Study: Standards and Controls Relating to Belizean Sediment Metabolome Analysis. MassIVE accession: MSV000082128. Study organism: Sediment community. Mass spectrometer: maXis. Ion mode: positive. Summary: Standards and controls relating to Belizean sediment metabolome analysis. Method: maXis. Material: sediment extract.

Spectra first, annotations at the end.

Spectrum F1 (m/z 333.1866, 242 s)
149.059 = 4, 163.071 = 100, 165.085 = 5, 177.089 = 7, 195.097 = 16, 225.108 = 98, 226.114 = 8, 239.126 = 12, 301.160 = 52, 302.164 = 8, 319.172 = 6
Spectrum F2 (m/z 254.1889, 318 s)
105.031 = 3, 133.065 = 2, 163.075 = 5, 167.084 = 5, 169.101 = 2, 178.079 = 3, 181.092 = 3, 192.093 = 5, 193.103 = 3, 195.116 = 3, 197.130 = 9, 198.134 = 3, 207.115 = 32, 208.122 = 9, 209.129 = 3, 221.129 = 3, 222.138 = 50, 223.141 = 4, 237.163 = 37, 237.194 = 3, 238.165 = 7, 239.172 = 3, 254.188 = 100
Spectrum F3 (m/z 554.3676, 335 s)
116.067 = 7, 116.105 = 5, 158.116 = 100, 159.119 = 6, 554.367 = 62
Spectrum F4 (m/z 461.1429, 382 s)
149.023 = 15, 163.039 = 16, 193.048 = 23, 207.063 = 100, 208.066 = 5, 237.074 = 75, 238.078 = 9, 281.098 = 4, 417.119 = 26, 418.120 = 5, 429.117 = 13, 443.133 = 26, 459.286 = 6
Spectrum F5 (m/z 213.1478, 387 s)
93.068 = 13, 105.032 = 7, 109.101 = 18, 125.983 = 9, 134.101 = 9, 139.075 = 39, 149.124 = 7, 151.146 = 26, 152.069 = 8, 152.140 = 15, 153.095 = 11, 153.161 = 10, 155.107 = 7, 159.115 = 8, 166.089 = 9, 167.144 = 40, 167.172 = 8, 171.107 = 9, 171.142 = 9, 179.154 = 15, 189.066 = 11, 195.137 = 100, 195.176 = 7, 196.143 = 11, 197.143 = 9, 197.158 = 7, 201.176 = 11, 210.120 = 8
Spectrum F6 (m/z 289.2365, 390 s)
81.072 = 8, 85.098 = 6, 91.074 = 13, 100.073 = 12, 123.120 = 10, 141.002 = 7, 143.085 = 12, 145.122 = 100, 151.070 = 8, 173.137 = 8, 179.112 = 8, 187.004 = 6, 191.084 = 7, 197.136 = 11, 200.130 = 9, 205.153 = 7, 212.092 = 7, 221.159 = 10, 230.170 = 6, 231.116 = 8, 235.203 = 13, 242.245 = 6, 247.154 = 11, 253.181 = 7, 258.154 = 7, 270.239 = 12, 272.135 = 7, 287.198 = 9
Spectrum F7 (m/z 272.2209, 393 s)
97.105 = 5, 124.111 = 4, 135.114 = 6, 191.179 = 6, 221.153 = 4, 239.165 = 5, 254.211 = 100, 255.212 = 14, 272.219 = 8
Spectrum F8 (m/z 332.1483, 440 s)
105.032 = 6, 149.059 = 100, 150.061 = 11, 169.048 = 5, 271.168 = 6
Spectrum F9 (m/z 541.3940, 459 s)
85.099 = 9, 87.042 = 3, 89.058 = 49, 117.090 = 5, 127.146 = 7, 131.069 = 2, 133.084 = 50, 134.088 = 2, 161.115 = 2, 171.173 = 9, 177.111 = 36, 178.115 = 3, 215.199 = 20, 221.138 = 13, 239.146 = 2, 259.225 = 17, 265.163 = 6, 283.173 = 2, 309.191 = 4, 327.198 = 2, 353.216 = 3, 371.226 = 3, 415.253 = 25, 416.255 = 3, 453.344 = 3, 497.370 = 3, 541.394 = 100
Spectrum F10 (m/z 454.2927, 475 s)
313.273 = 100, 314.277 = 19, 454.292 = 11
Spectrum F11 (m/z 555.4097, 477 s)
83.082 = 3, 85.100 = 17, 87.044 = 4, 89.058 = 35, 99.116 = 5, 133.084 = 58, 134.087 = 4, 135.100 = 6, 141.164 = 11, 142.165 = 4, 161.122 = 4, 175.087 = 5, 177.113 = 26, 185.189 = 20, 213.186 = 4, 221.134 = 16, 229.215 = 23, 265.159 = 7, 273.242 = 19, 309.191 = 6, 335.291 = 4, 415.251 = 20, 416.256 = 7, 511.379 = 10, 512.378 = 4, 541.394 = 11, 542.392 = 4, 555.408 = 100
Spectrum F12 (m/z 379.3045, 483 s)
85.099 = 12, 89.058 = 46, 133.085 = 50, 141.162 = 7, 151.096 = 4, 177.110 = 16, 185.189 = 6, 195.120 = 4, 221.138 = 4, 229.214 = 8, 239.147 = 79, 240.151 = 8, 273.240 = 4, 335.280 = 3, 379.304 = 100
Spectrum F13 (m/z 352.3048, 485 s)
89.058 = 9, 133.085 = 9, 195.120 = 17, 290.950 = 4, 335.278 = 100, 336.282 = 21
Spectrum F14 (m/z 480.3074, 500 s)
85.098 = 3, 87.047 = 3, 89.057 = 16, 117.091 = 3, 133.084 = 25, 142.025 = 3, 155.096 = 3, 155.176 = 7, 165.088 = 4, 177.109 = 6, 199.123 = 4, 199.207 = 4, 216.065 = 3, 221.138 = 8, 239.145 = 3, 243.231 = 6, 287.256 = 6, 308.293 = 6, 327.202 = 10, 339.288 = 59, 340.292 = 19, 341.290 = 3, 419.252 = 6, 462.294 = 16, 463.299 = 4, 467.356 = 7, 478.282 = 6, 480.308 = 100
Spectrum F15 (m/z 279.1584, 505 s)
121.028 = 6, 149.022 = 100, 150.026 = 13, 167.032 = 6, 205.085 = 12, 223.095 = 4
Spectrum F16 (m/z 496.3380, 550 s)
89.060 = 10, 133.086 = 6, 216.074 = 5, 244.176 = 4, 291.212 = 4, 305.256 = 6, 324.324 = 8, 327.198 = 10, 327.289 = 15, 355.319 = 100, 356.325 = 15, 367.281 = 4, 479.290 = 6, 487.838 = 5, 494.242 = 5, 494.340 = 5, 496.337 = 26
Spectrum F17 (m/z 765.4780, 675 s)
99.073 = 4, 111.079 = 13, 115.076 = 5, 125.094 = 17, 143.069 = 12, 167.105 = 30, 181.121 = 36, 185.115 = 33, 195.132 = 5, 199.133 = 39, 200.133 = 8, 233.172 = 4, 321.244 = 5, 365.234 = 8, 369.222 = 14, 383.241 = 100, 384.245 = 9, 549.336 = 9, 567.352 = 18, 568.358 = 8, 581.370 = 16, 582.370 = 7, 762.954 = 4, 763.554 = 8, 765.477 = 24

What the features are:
F1 (333.1866): Ion C12H25N6O5+, likely [M+H]+ of C12H24N6O5; structure open.
Possible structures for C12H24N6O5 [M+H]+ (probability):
- COCN(COC)c1nc(NCO)nc(N(COC)COC)n1 47%
- COCNc1nc(N(CO)COC)nc(N(COC)COC)n1 30%
- other 23%
F2 (254.1889): Composition C18H24N+; not identified further. Class: Benzene and substituted derivatives.
F3 (554.3676): Composition C30H52NO8+; not identified further.
F4 (461.1429): Ion C23H25O10+, likely [M+H]+ of C23H24O10; structure open.
Possible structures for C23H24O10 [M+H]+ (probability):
- COC(=O)c1ccc(C(=O)OCCOCCOC(=O)c2ccc(C(=O)OCCO)cc2)cc1 (in silico) 12%
- COCCOC(=O)c1ccc(C(=O)OCCOC(=O)c2ccc(C(=O)OCCO)cc2)cc1 4%
- other 84%
F5 (213.1478): Composition C12H21O3+; not identified further.
F6 (289.2365): Composition C16H33O4+; not identified further.
F7 (272.2209): Composition C15H30NO3+; not identified further.
F8 (332.1483): Composition C18H22NO5+; not identified further. Another ion of the same compound would help confirm this.
F9 (541.3940): Composition C27H57O10+; not identified further. Another ion of the same compound would help confirm this.
F10 (454.2927): [M+H]+ of LPE 16:0, C21H44NO7P (rule-based lipid annotation). Branching and the place of the chain on the backbone are not determined.
F11 (555.4097): Ion C28H59O10+, likely [M+H]+ of C28H58O10; structure open.
Possible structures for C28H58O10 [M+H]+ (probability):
- CCCCCCCCCCOCCOCCOCCOCCOCCOCCOCCOCCOCCO 27%
- other 73%
F12 (379.3045): Ion C20H43O6+, likely [M+H]+ of C20H42O6; structure open.
Possible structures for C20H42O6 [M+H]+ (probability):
- 2-[2-[2-[2-(2-decoxyethoxy)ethoxy]ethoxy]ethoxy]ethanol, CCCCCCCCCCOCCOCCOCCOCCOCCO 43%
- CCCCCCCCC(C)OCCOCCOCCOCCOCCO 17%
- CCCCCCC(C)CCOCCOCCOCCOCCOCCO 4%
- other 36%
F13 (352.3048): Composition C18H42NO5+; not identified further. Another ion of the same compound would help confirm this.
F14 (480.3074): Lipid: LPE 18:1 (C23H46NO7P, [M+H]+). The chain is known only by its carbons and double bonds.
F15 (279.1584): Ion C16H23O4+, likely [M+H]+ of C16H22O4; structure open.
Possible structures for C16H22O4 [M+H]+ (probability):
- Dibutyl phthalate, CCCCOC(=O)c1ccccc1C(=O)OCCCC 12%
- Diisobutyl phthalate, CC(C)COC(=O)c1ccccc1C(=O)OCC(C)C 5%
- Octyl hydrogen phthalate, CCCCCCCCOC(=O)c1ccccc1C(=O)O 3%
- other 80%
F16 (496.3380): Fragments are those of a lysophosphatidylethanolamine. Mass fits LPE 19:0, C24H50NO7P, as [M+H]+. The spectrum gives chain length, not branching or attachment site.
F17 (765.4780): Composition C42H69O12+; not identified further.
